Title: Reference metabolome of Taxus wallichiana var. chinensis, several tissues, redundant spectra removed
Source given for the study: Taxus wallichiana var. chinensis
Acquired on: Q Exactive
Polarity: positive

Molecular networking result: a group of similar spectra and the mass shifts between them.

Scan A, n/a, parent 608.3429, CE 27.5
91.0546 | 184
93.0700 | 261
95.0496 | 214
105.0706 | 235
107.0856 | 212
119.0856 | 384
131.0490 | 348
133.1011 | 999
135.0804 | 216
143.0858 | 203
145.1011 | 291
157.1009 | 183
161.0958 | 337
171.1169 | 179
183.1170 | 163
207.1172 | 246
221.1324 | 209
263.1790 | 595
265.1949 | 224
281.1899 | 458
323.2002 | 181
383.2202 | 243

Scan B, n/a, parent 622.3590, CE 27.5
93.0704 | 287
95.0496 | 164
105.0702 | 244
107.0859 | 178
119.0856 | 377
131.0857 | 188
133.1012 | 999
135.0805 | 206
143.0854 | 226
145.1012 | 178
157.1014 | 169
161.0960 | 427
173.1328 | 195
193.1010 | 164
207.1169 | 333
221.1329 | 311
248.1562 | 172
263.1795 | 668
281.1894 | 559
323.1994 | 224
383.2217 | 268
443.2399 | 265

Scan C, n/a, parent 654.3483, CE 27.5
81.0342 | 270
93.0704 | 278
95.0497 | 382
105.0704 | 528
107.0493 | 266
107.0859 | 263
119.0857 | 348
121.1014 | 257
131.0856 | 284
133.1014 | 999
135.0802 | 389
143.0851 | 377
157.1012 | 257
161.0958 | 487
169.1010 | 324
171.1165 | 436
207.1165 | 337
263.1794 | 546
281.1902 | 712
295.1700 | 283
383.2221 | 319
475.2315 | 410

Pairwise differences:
B - A: 14.0161 (+CH2)
C - B: 31.9893 (+O2)

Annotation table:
B: C33H48O10, [M+NH4]+, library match (level 2). SMILES C=C1C(OC(C)=O)CCC2(C)C(OC(C)=O)C(OC(C)=O)C3=C(C)CC(OC(=O)C(C)CC)C(C(OC(C)=O)C12)C3(C)C. Compound class: Prenol lipids.
A: Level 3: related to the [M+NH4]+ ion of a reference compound, C=C1C(OC(C)=O)CCC2(C)C(OC(C)=O)C(OC(C)=O)C3=C(C)CC(OC(=O)C(C)CC)C(C(OC(C)=O)C12)C3(C)C, with -CH2 (-14.0157 Da). 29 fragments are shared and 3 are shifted. Ion C32H50NO10+, neutral C32H46O10. Treat the relationship as a lead only.
C: The ion is C33H52NO12+.
